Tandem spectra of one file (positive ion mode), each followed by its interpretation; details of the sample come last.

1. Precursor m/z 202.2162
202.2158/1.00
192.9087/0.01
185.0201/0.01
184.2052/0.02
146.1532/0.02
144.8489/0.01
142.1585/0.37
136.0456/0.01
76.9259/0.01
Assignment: C12H28NO+; most likely C12H27NO as [M+H]+. No structure assigned. It comes off at 299 s.
Annotated peaks: 142.1585: C9H20N+ (loss of C3H8O) | 146.1532: C8H20NO+ (loss of C4H8) | 184.2052: C12H26N+ (loss of H2O) | 202.2158: precursor

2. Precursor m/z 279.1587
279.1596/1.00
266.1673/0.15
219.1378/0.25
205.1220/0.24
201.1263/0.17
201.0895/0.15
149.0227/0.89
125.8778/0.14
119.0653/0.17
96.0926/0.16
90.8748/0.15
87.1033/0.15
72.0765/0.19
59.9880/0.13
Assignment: Composition C16H23O4+; not identified further. Class: Benzene and substituted derivatives. It comes off at 332 s.
Annotated peaks: 149.0227: C8H5O3+ (loss of C8H18O) | 201.0895: C13H13O2+ (loss of C3H10O2) | 201.1263: C14H17O+ (loss of C2H6O3) | 205.1220: C13H17O2+ (loss of C3H6O2) | 219.1378: C14H19O2+ (loss of C2H4O2) | 279.1596: precursor

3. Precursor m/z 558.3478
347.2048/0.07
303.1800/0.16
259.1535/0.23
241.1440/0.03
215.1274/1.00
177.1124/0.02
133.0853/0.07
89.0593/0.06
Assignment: C25H52NO12+; most likely C25H48O12 as [M+NH4]+. No structure assigned. It comes off at 352 s.
Annotated peaks: 89.0593: C4H9O2+ | 133.0853: C6H13O3+ | 215.1274: C11H19O4+ | 259.1535: C13H23O5+ | 303.1800: C15H27O6+
Ranked candidates for C25H48O12 [M+NH4]+: O=C(O)CCCCCCCC(=O)OCCOCCOCCOCCOCCOCCOCCOCCO (in silico): 0.13 | O=C(CCCCCCCC(=O)OCCOCCOCCOCCO)OCCOCCOCCOCCO (in silico): 0.09 | other: 0.78

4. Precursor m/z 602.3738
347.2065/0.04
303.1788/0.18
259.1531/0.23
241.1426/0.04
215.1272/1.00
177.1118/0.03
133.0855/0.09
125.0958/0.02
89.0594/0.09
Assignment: C27H56NO13+; most likely C27H52O13 as [M+NH4]+. No structure assigned. It comes off at 358 s.
Annotated peaks: 89.0594: C4H9O2+ | 133.0855: C6H13O3+ | 215.1272: C11H19O4+ | 259.1531: C13H23O5+ | 303.1788: C15H27O6+
Ranked candidates for C27H52O13 [M+NH4]+: O=C(O)CCCCCCCC(=O)OCCOCCOCCOCCOCCOCCOCCOCCOCCO (in silico): 0.15 | O=C(CCCCCCCC(=O)OCCOCCOCCOCCOCCO)OCCOCCOCCOCCO (in silico): 0.07 | other: 0.78

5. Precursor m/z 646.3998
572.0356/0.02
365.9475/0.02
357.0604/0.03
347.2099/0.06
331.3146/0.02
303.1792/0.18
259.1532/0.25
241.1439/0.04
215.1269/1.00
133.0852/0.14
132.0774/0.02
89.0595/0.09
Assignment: C29H60NO14+; most likely C29H56O14 as [M+NH4]+. No structure assigned. It comes off at 362 s.
Annotated peaks: 89.0595: C4H9O2+ | 133.0852: C6H13O3+ | 215.1269: C11H19O4+ | 259.1532: C13H23O5+ | 303.1792: C15H27O6+
Ranked candidates for C29H56O14 [M+NH4]+: O=C(O)CCCCCCCC(=O)OCCOCCOCCOCCOCCOCCOCCOCCOCCOCCO (in silico): 0.16 | other: 0.84

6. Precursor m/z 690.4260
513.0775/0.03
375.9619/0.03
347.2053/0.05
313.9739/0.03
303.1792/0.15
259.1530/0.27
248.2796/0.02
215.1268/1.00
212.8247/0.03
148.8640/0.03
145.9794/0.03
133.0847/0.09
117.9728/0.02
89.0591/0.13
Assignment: C31H64NO15+; most likely C31H60O15 as [M+NH4]+. No structure assigned. It comes off at 366 s.
Annotated peaks: 89.0591: C4H9O2+ | 133.0847: C6H13O3+ | 215.1268: C11H19O4+ | 259.1530: C13H23O5+ | 303.1792: C15H27O6+ | 347.2053: C17H31O7+
Ranked candidates for C31H60O15 [M+NH4]+: O=C(O)CCCCCCCC(=O)OCCOCCOCCOCCOCCOCCOCCOCCOCCOCCOCCO (in silico): 0.20 | other: 0.80

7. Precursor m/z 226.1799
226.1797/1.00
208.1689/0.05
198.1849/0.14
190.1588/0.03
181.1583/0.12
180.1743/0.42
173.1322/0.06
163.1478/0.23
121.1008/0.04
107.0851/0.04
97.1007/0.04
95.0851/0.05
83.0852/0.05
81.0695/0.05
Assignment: Composition C13H24NO2+; not identified further. It comes off at 390 s.
Annotated peaks: 81.0695: C6H9+ (loss of C7H15NO2) | 83.0852: C6H11+ (loss of C7H13NO2) | 95.0851: C7H11+ (loss of C6H13NO2) | 97.1007: C7H13+ (loss of C6H11NO2) | 107.0851: C8H11+ (loss of C5H13NO2) | 121.1008: C9H13+ (loss of C4H11NO2) | 163.1478: C12H19+ (loss of CH5NO2) | 173.1322: C13H17+ (loss of 2 H2O + NH3) | 180.1743: C12H22N+ (loss of CH2O2) | 181.1583: C12H21O+ (loss of CH3NO) | 190.1588: C13H20N+ (loss of 2 H2O) | 198.1849: C12H24NO+ (loss of CO) | 208.1689: C13H22NO+ (loss of H2O) | 226.1797: precursor

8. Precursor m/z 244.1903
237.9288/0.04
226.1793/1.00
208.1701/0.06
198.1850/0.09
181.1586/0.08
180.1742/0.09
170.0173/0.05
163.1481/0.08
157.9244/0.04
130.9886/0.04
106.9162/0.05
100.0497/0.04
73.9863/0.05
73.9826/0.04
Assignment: C13H26NO3+; most likely C13H25NO3 as [M+H]+. No structure assigned. It comes off at 393 s.
Annotated peaks: 73.9863: CNO3+ (loss of C12H26) | 163.1481: C12H19+ (loss of CH7NO3) | 180.1742: C12H22N+ (loss of CH2O2 + H2O) | 181.1586: C12H21O+ (loss of CH5NO2) | 198.1850: C12H24NO+ (loss of CH2O2) | 226.1793: C13H24NO2+ (loss of H2O)
Ranked candidates for C13H25NO3 [M+H]+: 13-amino-13-oxotridecanoic acid, NC(=O)CCCCCCCCCCCC(=O)O (in silico): 0.08 | N-Undecanoylglycine, CCCCCCCCCCC(=O)NCC(=O)O: 0.05 | NCCCC(=O)CCCCCCCCC(=O)O (in silico): 0.04 | other: 0.83

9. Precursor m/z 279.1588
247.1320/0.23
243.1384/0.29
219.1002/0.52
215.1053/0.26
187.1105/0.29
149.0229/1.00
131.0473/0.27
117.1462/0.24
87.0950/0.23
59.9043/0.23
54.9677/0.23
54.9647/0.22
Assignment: Composition C16H23O4+; not identified further. Class: Benzene and substituted derivatives. It comes off at 398 s.
Annotated peaks: 149.0229: C8H5O3+ (loss of C8H18O) | 187.1105: C13H15O+ (loss of C3H8O3) | 215.1053: C14H15O2+ (loss of C2H8O2) | 219.1002: C13H15O3+ (loss of C3H8O) | 247.1320: C15H19O3+ (loss of CH4O)
Ranked candidates for C16H22O4 [M+H]+: Octyl hydrogen phthalate, CCCCCCCCOC(=O)c1ccccc1C(=O)O: 0.13 | Diisobutyl phthalate, CC(C)COC(=O)c1ccccc1C(=O)OCC(C)C: 0.05 | Dibutyl phthalate, CCCCOC(=O)c1ccccc1C(=O)OCCCC: 0.04 | 2-Methyl butyl propyl phthalate, CCCOC(=O)c1ccccc1C(=O)OCC(C)CC: 0.04 | other: 0.74

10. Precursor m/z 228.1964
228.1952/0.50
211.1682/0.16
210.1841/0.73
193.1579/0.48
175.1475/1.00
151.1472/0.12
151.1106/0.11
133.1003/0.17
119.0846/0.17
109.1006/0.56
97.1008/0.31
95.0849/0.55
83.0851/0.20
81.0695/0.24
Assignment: Composition C13H26NO2+; not identified further. Class: Fatty Acyls. It comes off at 429 s.
Annotated peaks: 81.0695: C6H9+ (loss of C7H17NO2) | 83.0851: C6H11+ (loss of C7H15NO2) | 95.0849: C7H11+ (loss of C6H15NO2) | 97.1008: C7H13+ (loss of C6H13NO2) | 109.1006: C8H13+ (loss of C5H13NO2) | 119.0846: C9H11+ (loss of C4H15NO2) | 133.1003: C10H13+ (loss of C3H13NO2) | 151.1106: C10H15O+ (loss of C3H11NO) | 151.1472: C11H19+ (loss of C2H7NO2) | 175.1475: C13H19+ (loss of 2 H2O + NH3) | 193.1579: C13H21O+ (loss of H2O + NH3) | 210.1841: C13H24NO+ (loss of H2O) | 211.1682: C13H23O2+ (loss of NH3) | 228.1952: precursor

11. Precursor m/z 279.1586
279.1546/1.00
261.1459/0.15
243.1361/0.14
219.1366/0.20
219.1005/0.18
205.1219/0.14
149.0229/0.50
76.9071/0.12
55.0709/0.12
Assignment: C16H23O4+; most likely C16H22O4 as [M+H]+. No structure assigned. Class: Benzene and substituted derivatives. It comes off at 486 s.
Annotated peaks: 149.0229: C8H5O3+ (loss of C8H18O) | 205.1219: C13H17O2+ (loss of C3H6O2) | 219.1005: C13H15O3+ (loss of C3H8O) | 219.1366: C14H19O2+ (loss of C2H4O2) | 243.1361: C16H19O2+ (loss of 2 H2O) | 279.1546: precursor
Ranked candidates for C16H22O4 [M+H]+: Octyl hydrogen phthalate, CCCCCCCCOC(=O)c1ccccc1C(=O)O: 0.21 | Diisobutyl phthalate, CC(C)COC(=O)c1ccccc1C(=O)OCC(C)C: 0.04 | other: 0.75

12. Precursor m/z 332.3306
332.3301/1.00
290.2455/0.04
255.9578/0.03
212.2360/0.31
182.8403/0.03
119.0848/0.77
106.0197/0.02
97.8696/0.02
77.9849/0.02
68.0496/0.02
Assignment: Composition C23H42N+; not identified further. Class: Benzene and substituted derivatives. It comes off at 546 s.
Annotated peaks: 119.0848: C9H11+ | 212.2360: C14H30N+ (loss of C9H12) | 332.3301: precursor
Ranked candidates for C23H42N [M]+: dodecyl-[(4-ethylphenyl)methyl]-dimethylazanium, CCCCCCCCCCCC[N+](C)(C)Cc1ccc(CC)cc1: 0.12 | dodecyl-[(3-ethylphenyl)methyl]-dimethylazanium, CCCCCCCCCCCC[N+](C)(C)Cc1cccc(CC)c1: 0.06 | dodecyl-[(2-ethylphenyl)methyl]-dimethylazanium, CCCCCCCCCCCC[N+](C)(C)Cc1ccccc1CC: 0.03 | other: 0.79

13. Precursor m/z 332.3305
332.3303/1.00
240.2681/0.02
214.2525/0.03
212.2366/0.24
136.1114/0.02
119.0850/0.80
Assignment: Composition C23H42N+; not identified further. Class: Benzene and substituted derivatives. It comes off at 549 s.
Annotated peaks: 119.0850: C9H11+ | 212.2366: C14H30N+ (loss of C9H12) | 214.2525: C14H32N+ (loss of C9H10) | 332.3303: precursor

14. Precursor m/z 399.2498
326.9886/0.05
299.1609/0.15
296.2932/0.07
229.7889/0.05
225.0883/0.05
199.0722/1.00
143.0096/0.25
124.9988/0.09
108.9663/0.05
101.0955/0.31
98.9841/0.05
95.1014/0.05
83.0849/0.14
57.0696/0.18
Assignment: Tri(butoxyethyl)phosphate, C18H39O7P, [M+H]+, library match (level 2). SMILES CCCCOCCOP(=O)(OCCOCCCC)OCCOCCCC. Class: Organic acids and derivatives / Organic phosphoric acids and derivatives. It comes off at 569 s.
Annotated peaks: 57.0696: C4H9+ (piece *CCCC) | 83.0849: C6H11+ | 98.9841: H4O4P+ | 101.0955: C6H13O+ (piece *CCOCCCC) | 124.9988: C2H6O4P+ | 143.0096: C2H8O5P+ | 199.0722: C6H16O5P+ | 225.0883: C8H18O5P+ (loss of C10H22O2) | 299.1609: C12H28O6P+ (piece *OP(=O)(OCCOCCCC)OCCOCCCC)

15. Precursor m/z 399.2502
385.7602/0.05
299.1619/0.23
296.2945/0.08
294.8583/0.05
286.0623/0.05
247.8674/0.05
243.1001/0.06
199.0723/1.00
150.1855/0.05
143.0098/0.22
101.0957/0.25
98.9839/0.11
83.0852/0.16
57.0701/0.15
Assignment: Neutral formula C18H39O7P ([M+H]+); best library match Tri(butoxyethyl)phosphate, SMILES CCCCOCCOP(=O)(OCCOCCCC)OCCOCCCC. Stereochemistry is not determined. Belongs to Organic phosphoric acids and derivatives. It comes off at 572 s.
Annotated peaks: 57.0701: C4H9+ (piece *CCCC) | 83.0852: C6H11+ | 98.9839: H4O4P+ | 101.0957: C6H13O+ (piece *CCOCCCC) | 143.0098: C2H8O5P+ | 199.0723: C6H16O5P+

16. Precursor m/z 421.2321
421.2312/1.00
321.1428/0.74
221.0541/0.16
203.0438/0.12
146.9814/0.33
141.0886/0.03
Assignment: C18H39NaO7P+; most likely C18H39O7P as [M+Na]+. No structure assigned. Class: Organic phosphoric acids and derivatives. It comes off at 578 s.
Annotated peaks: 146.9814: C2H5NaO4P+ | 203.0438: C6H13NaO4P+ | 221.0541: C6H15NaO5P+ | 321.1428: C12H27NaO6P+ (loss of C6H12O) | 421.2312: precursor
Ranked candidates for C18H39O7P [M+Na]+: Tri(butoxyethyl)phosphate, CCCCOCCOP(=O)(OCCOCCCC)OCCOCCCC: 0.17 | other: 0.83

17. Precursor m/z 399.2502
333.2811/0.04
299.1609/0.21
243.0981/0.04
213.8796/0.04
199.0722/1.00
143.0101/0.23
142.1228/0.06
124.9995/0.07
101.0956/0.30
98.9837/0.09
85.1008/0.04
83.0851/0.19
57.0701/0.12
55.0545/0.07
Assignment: [M+H]+, C18H39O7P, CCCCOCCOP(=O)(OCCOCCCC)OCCOCCCC, Tri(butoxyethyl)phosphate [level 2] A positional isomer or stereoisomer could give the same spectrum. Compound class: Organic phosphoric acids and derivatives. It comes off at 585 s.
Annotated peaks: 57.0701: C4H9+ | 83.0851: C6H11+ | 98.9837: H4O4P+ | 101.0956: C6H13O+ | 124.9995: C2H6O4P+ | 143.0101: C2H8O5P+ | 199.0722: C6H16O5P+ | 243.0981: C8H20O6P+ (loss of C10H20O) | 299.1609: C12H28O6P+ (loss of C6H12O)

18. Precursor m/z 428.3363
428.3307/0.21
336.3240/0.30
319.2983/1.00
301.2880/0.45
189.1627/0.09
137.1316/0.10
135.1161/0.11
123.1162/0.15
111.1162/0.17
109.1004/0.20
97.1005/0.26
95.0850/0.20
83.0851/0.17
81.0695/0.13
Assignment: Composition C24H46NO5+; not identified further. It comes off at 623 s.
Annotated peaks: 81.0695: C6H9+ | 83.0851: C6H11+ | 95.0850: C7H11+ | 97.1005: C7H13+ | 109.1004: C8H13+ | 111.1162: C8H15+ | 123.1162: C9H15+ | 135.1161: C10H15+ | 137.1316: C10H17+ | 189.1627: C14H21+ | 301.2880: C22H37+ (loss of C2H9NO5) | 319.2983: C22H39O+ (loss of C2H7NO4) | 336.3240: C22H42NO+ (loss of C2H4O4) | 428.3307: precursor

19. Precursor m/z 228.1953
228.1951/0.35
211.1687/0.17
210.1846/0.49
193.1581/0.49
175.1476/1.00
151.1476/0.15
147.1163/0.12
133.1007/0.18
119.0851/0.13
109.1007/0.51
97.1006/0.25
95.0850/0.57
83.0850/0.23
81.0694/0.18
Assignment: Composition C13H26NO2+; not identified further. Class: Fatty Acyls. It comes off at 658 s.
Annotated peaks: 81.0694: C6H9+ (loss of C7H17NO2) | 83.0850: C6H11+ (loss of C7H15NO2) | 95.0850: C7H11+ (loss of C6H15NO2) | 97.1006: C7H13+ (loss of C6H13NO2) | 109.1007: C8H13+ (loss of C5H13NO2) | 119.0851: C9H11+ (loss of C4H15NO2) | 133.1007: C10H13+ (loss of C3H13NO2) | 147.1163: C11H15+ (loss of C2H11NO2) | 151.1476: C11H19+ (loss of C2H7NO2) | 175.1476: C13H19+ (loss of 2 H2O + NH3) | 193.1581: C13H21O+ (loss of H2O + NH3) | 210.1846: C13H24NO+ (loss of H2O) | 211.1687: C13H23O2+ (loss of NH3) | 228.1951: precursor

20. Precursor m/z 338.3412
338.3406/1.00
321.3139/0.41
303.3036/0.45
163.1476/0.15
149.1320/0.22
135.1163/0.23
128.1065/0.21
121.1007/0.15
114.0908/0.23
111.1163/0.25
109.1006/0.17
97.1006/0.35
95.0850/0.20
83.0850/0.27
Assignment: Composition C22H44NO+; not identified further. Class: Fatty Acyls. It comes off at 664 s.
Annotated peaks: 83.0850: C6H11+ | 95.0850: C7H11+ | 97.1006: C7H13+ | 109.1006: C8H13+ | 111.1163: C8H15+ | 114.0908: C6H12NO+ | 121.1007: C9H13+ | 128.1065: C7H14NO+ | 135.1163: C10H15+ | 149.1320: C11H17+ (loss of C11H27NO) | 163.1476: C12H19+ (loss of C10H25NO) | 303.3036: C22H39+ (loss of H2O + NH3) | 321.3139: C22H41O+ (loss of NH3) | 338.3406: precursor

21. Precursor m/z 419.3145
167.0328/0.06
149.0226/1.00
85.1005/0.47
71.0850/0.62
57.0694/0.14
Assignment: Level 4: C26H42O4 | [M+H]+. It comes off at 702 s.
Annotated peaks: 57.0694: C4H9+ | 71.0850: C5H11+ | 85.1005: C6H13+ | 149.0226: C8H5O3+ | 167.0328: C8H7O4+

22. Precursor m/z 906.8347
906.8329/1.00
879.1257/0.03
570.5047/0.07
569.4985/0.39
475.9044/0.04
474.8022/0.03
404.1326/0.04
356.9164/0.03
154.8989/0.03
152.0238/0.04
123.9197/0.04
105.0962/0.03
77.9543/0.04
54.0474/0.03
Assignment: Unknown. It comes off at 710 s.

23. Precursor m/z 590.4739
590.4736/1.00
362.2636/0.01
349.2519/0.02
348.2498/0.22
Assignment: C34H65NNaO5+; most likely C34H65NO5 as [M+Na]+. No structure assigned. Class: Carboxylic acids and derivatives. It comes off at 714 s.
Annotated peaks: 348.2498: C19H35NNaO3+ | 362.2636: C20H37NNaO3+ | 590.4736: precursor
Ranked candidates for C34H65NO5 [M+Na]+: CC(C)CCCCCCCCCCCC(=O)OC(CCCCCCCCCCCC(C)C)CC(=O)NCC(=O)O: 0.30 | NAGly 15:0/17:0, CCCCCCCCCCCCCCC(=O)OC(CCCCCCCC)CCCCCCCC(=O)NCC(=O)O: 0.19 | CCCCCCCCCCCCCCC(CC(=O)NCC(=O)O)OC(=O)CCCCCCCCCCCC(C)C: 0.06 | other: 0.45

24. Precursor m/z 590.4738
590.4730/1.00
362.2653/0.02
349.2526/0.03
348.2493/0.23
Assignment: C34H65NNaO5+; most likely C34H65NO5 as [M+Na]+. No structure assigned. Class: Carboxylic acids and derivatives. It comes off at 715 s.
Annotated peaks: 348.2493: C19H35NNaO3+ | 362.2653: C20H37NNaO3+ | 590.4730: precursor
Ranked candidates for C34H65NO5 [M+Na]+: CC(C)CCCCCCCCCCCC(=O)OC(CCCCCCCCCCCC(C)C)CC(=O)NCC(=O)O: 0.30 | NAGly 15:0/17:0, CCCCCCCCCCCCCCC(=O)OC(CCCCCCCC)CCCCCCCC(=O)NCC(=O)O: 0.19 | CCCCCCCCCCCCCCC(CC(=O)NCC(=O)O)OC(=O)CCCCCCCCCCCC(C)C: 0.06 | other: 0.45

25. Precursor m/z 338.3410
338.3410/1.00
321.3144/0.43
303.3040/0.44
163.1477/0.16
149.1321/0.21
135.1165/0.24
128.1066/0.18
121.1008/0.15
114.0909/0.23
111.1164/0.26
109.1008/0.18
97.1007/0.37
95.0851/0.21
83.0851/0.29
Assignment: C22H44NO+; most likely C22H43NO as [M+H]+. No structure assigned. Class: Fatty Acyls. It comes off at 724 s.
Annotated peaks: 83.0851: C6H11+ | 95.0851: C7H11+ | 97.1007: C7H13+ | 109.1008: C8H13+ | 111.1164: C8H15+ | 114.0909: C6H12NO+ | 121.1008: C9H13+ | 128.1066: C7H14NO+ | 135.1165: C10H15+ | 149.1321: C11H17+ (loss of C11H27NO) | 163.1477: C12H19+ (loss of C10H25NO) | 303.3040: C22H39+ (loss of H2O + NH3) | 321.3144: C22H41O+ (loss of NH3) | 338.3410: precursor

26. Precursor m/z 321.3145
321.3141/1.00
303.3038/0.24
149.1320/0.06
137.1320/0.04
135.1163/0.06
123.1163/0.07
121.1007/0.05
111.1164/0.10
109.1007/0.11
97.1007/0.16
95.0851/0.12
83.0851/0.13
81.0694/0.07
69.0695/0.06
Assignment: Composition C22H41O+; not identified further. Class: Fatty Acyls. It comes off at 724 s.
Annotated peaks: 69.0695: C5H9+ | 81.0694: C6H9+ | 83.0851: C6H11+ | 95.0851: C7H11+ | 97.1007: C7H13+ | 109.1007: C8H13+ | 111.1164: C8H15+ | 121.1007: C9H13+ | 123.1163: C9H15+ (loss of C13H26O) | 135.1163: C10H15+ (loss of C12H26O) | 137.1320: C10H17+ (loss of C12H24O) | 149.1320: C11H17+ (loss of C11H24O) | 303.3038: C22H39+ (loss of H2O) | 321.3141: precursor

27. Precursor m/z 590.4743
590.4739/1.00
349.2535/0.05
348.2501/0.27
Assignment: C34H65NNaO5+; most likely C34H65NO5 as [M+Na]+. No structure assigned. Class: Carboxylic acids and derivatives. It comes off at 731 s.
Annotated peaks: 348.2501: C19H35NNaO3+ | 590.4739: precursor
Ranked candidates for C34H65NO5 [M+Na]+: CC(C)CCCCCCCCCCCC(=O)OC(CCCCCCCCCCCC(C)C)CC(=O)NCC(=O)O: 0.49 | NAGly 15:0/17:0, CCCCCCCCCCCCCCC(=O)OC(CCCCCCCC)CCCCCCCC(=O)NCC(=O)O: 0.16 | CCCCCCCCCCCCCCC(CC(=O)NCC(=O)O)OC(=O)CCCCCCCCCCCC(C)C: 0.05 | other: 0.30

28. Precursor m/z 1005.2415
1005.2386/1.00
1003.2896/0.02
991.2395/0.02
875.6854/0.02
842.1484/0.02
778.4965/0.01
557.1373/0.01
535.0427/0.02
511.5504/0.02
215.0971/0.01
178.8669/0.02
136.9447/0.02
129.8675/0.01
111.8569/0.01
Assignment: Not annotated. It comes off at 794 s.

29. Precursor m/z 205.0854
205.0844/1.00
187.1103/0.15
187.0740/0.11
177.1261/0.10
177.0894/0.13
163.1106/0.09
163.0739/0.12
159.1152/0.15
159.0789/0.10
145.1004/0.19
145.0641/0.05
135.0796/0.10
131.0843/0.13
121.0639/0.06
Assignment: Composition C12H13O3+; not identified further. It comes off at 901 s.
Annotated peaks: 121.0639: C8H9O+ (loss of C4H4O2) | 131.0843: C10H11+ (loss of C2H2O3) | 135.0796: C9H11O+ (loss of C3H2O2) | 145.0641: C10H9O+ (loss of C2H4O2) | 159.0789: C11H11O+ (loss of CH2O2) | 163.0739: C10H11O2+ (loss of C2H2O) | 177.0894: C11H13O2+ (loss of CO) | 187.0740: C12H11O2+ (loss of H2O) | 205.0844: precursor

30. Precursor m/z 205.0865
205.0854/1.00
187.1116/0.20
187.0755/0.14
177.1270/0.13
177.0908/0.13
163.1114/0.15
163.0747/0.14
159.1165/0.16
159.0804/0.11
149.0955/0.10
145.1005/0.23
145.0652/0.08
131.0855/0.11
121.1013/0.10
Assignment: Composition C12H13O3+; not identified further. It comes off at 903 s.
Annotated peaks: 121.1013: C9H13+ (loss of C3O3) | 131.0855: C10H11+ (loss of C2H2O3) | 149.0955: C10H13O+ (loss of C2O2) | 159.0804: C11H11O+ (loss of CH2O2) | 163.0747: C10H11O2+ (loss of C2H2O) | 177.0908: C11H13O2+ (loss of CO) | 187.0755: C12H11O2+ (loss of H2O) | 205.0854: precursor

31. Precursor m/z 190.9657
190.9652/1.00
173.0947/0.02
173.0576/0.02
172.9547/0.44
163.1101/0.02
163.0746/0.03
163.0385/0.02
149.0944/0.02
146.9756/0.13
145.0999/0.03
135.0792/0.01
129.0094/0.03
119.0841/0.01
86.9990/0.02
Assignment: C7H5Cl2O2+; most likely C7H4Cl2O2 as [M+H]+. No structure assigned. Class: Benzene and substituted derivatives. It comes off at 958 s.
Annotated peaks: 86.9990: C4H4Cl+ (loss of C3HClO2) | 146.9756: C6H5Cl2+ (loss of CO2) | 172.9547: C7H3Cl2O+ (loss of H2O) | 190.9652: precursor
Ranked candidates for C7H4Cl2O2 [M+H]+: 2,4-Dichlorobenzoic acid, O=C(O)c1ccc(Cl)cc1Cl: 0.21 | 2,6-dichlorobenzoic acid, O=C(O)c1c(Cl)cccc1Cl: 0.10 | 2,5-dichlorobenzoic acid, O=C(O)c1cc(Cl)ccc1Cl: 0.09 | 3,4-dichlorobenzoic acid, O=C(O)c1ccc(Cl)c(Cl)c1: 0.05 | 2,3-dichlorobenzoic acid, O=C(O)c1cccc(Cl)c1Cl: 0.05 | other: 0.50

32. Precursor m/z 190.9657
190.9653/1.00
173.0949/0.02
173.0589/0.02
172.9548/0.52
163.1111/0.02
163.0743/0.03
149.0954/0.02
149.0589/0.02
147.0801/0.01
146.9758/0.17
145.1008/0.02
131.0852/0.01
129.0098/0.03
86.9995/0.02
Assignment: C7H5Cl2O2+; most likely C7H4Cl2O2 as [M+H]+. No structure assigned. Class: Benzene and substituted derivatives. It comes off at 960 s.
Annotated peaks: 146.9758: C6H5Cl2+ (loss of CO2) | 172.9548: C7H3Cl2O+ (loss of H2O) | 190.9653: precursor
Ranked candidates for C7H4Cl2O2 [M+H]+: 2,4-Dichlorobenzoic acid, O=C(O)c1ccc(Cl)cc1Cl: 0.21 | 2,6-dichlorobenzoic acid, O=C(O)c1c(Cl)cccc1Cl: 0.10 | 2,5-dichlorobenzoic acid, O=C(O)c1cc(Cl)ccc1Cl: 0.09 | 3,4-dichlorobenzoic acid, O=C(O)c1ccc(Cl)c(Cl)c1: 0.05 | 2,3-dichlorobenzoic acid, O=C(O)c1cccc(Cl)c1Cl: 0.05 | other: 0.50

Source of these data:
MS platform: Q Exactive
Run type: blank
Title: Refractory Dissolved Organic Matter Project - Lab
Keywords: dissolved organic matter
Repository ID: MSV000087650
